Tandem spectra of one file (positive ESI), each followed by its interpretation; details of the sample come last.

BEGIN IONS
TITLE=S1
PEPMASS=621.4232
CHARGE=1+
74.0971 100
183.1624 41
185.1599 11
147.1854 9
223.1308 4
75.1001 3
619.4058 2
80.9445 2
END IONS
No confident match or formula. Retention time: 9.0 min.

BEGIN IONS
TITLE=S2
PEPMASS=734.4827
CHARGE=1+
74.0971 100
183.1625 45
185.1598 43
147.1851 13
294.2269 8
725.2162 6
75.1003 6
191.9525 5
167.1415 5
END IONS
Unassigned. Retention time: 9.1 min.

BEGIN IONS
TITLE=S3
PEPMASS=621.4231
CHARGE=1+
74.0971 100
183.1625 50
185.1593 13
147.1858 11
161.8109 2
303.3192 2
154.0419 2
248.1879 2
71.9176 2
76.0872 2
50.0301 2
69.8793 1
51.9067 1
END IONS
Not annotated. Retention time: 9.2 min.

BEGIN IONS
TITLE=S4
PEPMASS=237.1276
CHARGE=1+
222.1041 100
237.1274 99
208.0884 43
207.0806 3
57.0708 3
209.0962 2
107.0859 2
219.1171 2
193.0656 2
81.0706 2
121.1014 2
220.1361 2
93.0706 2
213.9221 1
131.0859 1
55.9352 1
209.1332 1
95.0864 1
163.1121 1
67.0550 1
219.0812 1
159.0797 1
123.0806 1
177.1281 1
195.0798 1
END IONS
The ion is C17H17O+. Estimated probability 0.99. Retention time: 9.3 min.
Annotated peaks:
- 237.1274 = C17H17O+ precursor
- 222.1041 = C16H14O+•
- 208.0884 = C15H12O+•

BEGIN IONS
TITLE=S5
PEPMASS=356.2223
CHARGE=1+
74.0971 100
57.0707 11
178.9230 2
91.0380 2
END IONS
The ion is C22H30NO3+. Estimated probability 0.97. Retention time: 9.3 min.
Annotated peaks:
- 74.0971 = C4H12N+
- 57.0707 = C4H9+

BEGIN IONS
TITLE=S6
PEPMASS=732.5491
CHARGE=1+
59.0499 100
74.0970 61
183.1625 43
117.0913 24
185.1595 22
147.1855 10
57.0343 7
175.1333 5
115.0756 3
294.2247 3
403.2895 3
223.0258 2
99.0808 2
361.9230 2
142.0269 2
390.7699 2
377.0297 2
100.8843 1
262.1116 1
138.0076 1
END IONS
The ion is C36H78NO13+. Class: Organooxygen compounds. Estimated probability 0.96. Retention time: 9.4 min.
Annotated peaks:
- 175.1333 = C9H19O3+
- 117.0913 = C6H13O2+
- 59.0499 = C3H7O+
- 57.0343 = C3H5O+

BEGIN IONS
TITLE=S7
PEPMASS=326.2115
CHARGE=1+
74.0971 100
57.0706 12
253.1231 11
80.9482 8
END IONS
The ion is C21H28NO2+. Estimated probability 0.99. Retention time: 9.4 min.
Annotated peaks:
- 253.1231 = C17H17O2+ (C4H11N lost)
- 74.0971 = C4H12N+
- 57.0706 = C4H9+

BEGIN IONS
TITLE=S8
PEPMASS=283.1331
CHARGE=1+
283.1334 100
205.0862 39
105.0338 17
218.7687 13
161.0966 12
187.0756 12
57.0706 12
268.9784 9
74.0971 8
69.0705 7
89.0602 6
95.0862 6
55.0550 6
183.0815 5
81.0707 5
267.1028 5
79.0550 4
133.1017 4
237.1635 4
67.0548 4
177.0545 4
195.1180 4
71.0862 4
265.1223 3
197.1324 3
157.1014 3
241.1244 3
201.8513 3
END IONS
Ion C18H19O3+, likely [M+H]+ of C18H18O3; structure open. Estimated probability 0.91. Retention time: 9.4 min.
Annotated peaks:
- 283.1334 = C18H19O3+ precursor
- 267.1028 = C17H15O3+ (CH4 lost)
- 265.1223 = C18H17O2+ (H2O lost)
- 205.0862 = C12H13O3+ (C6H6 lost)
- 197.1324 = C15H17+ (C3H2O3 lost)
- 195.1180 = C15H15+ (C3H4O3 lost)
- 187.0756 = C12H11O2+ (C6H8O lost)
- 183.0815 = C13H11O+
- 177.0545 = C10H9O3+
- 161.0966 = C11H13O+
- 157.1014 = C12H13+
- 133.1017 = C10H13+
- 105.0338 = C7H5O+
- 95.0862 = C7H11+
- 81.0707 = C6H9+
- 79.0550 = C6H7+
- 71.0862 = C5H11+
- 69.0705 = C5H9+
- 67.0548 = C5H7+
- 57.0706 = C4H9+
- 55.0550 = C4H7+

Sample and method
Source given for the study: environmental samples
Mass spectrometer: Q Exactive HF
Preparation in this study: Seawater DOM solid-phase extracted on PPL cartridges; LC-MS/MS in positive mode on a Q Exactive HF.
Run details: extract: PPL solid-phase extraction; material: seawater dissolved organic matter; setting: incubation experiment E1; method: LC-MS/MS positive mode, Q Exactive HF
Project: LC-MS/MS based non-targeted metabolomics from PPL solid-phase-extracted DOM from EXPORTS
Keywords: DOM, LC-MS/MS
Repository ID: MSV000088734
